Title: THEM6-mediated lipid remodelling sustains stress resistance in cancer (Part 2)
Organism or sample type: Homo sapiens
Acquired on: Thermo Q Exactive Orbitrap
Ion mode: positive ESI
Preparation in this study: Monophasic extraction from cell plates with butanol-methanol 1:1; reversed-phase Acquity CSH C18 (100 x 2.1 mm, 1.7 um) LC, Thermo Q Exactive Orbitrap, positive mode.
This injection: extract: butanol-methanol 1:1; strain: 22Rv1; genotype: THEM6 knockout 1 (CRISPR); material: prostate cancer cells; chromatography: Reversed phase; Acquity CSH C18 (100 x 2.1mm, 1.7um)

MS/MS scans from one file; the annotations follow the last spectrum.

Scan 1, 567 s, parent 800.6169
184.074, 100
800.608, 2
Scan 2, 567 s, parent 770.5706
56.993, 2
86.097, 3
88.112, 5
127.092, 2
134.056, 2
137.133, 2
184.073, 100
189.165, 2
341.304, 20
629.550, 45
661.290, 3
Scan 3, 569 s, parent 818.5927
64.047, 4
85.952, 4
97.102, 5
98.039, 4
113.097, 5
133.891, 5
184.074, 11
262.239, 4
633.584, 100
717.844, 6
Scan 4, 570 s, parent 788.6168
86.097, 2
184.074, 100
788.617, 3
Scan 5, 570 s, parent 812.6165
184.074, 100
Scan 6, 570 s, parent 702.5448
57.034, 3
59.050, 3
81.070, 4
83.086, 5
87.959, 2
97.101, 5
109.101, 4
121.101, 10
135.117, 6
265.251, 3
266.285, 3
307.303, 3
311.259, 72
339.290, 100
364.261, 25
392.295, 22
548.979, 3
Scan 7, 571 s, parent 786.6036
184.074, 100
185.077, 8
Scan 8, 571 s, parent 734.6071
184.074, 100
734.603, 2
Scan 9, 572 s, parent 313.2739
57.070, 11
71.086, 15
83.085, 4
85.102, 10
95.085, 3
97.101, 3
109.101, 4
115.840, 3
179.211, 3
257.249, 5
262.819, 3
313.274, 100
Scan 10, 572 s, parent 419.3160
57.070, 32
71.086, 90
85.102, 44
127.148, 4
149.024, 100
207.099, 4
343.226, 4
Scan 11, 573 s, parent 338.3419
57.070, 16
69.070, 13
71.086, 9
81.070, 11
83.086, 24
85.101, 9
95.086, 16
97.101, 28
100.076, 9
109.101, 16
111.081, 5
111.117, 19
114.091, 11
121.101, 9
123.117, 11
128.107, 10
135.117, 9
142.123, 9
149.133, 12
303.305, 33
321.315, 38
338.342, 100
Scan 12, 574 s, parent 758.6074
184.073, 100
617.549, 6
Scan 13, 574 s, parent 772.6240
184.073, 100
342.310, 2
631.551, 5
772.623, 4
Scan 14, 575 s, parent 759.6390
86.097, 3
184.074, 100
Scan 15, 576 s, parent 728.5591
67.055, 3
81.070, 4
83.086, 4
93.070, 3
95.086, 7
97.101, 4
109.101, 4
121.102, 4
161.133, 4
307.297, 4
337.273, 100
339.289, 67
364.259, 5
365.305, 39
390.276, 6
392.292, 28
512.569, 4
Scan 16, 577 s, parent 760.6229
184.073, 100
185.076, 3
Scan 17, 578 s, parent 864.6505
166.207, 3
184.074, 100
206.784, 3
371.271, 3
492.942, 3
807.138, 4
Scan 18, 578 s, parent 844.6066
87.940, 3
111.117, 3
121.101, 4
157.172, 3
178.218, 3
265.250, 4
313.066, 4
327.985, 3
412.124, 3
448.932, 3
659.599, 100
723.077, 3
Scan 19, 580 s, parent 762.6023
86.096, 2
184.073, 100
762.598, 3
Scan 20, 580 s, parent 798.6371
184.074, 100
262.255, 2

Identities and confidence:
1 (800.6169): Composition C45H87NO8P+; not identified further. Class: Glycerophospholipids.
2 (770.5706): Composition C43H81NO8P+; not identified further. Class: Glycerophospholipids.
3 (818.5927): phosphatidylserine; PS 38:1; C44H84NO10P; [M+H]+. Sum composition; the individual chains are not resolved.
4 (788.6168): Ion C44H87NO8P+, likely [M+H]+ of C44H86NO8P; structure open. Class: Glycerophospholipids.
5 (812.6165): PC 38:3, C46H86NO8P, [M+H]+; phosphatidylcholine by its class-specific fragments. Sum composition; the individual chains are not resolved.
6 (702.5448): Ion C39H77NO7P+, likely [M+H]+ of C39H76NO7P; structure open. Class: Glycerophospholipids. (p = 0.96)
7 (786.6036): Composition C44H85NO8P+; not identified further. Class: Glycerophospholipids. (p = 1.00)
8 (734.6071): Ion C41H85NO7P+, likely [M+H]+ of C41H84NO7P; structure open. Class: Glycerophospholipids.
9 (313.2739): Composition C19H37O3+; not identified further. (p = 1.00)
10 (419.3160): Precursor ion composition C26H43O4+; no structure assigned.
11 (338.3419): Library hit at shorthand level: FA 22:1 amide | C22H43NO | [M+H]+. The chain is known only by its carbons and double bonds. (fatty acid amide)
12 (758.6074): Composition C43H85NO7P+; not identified further. Class: Glycerophospholipids.
13 (772.6240): Lipid: PC O-36:2 (C44H86NO7P, [M+H]+). Only the total of carbons and double bonds is known.
14 (759.6390): Lipid SM 38:1;O2 (C43H87N2O6P, [M+H]+); chains and positions are not fixed.
15 (728.5591): Composition C41H79NO7P+; not identified further. (p = 0.99)
16 (760.6229): Lipid PC O-35:1 (C43H86NO7P, [M+H]+); chains and positions are not fixed.
17 (864.6505): Level 3: PC 42:5 | C50H90NO8P | [M+H]+. Only the total of carbons and double bonds is known.
18 (844.6066): [M+H]+ of PS 40:2, C46H86NO10P (rule-based lipid annotation).
19 (762.6023): Ion C42H85NO8P+, likely [M+H]+ of C42H84NO8P; structure open. Class: Glycerophospholipids. (p = 0.99)
20 (798.6371): Lipid: PC O-38:3 (C46H88NO7P, [M+H]+). Only the total of carbons and double bonds is known.
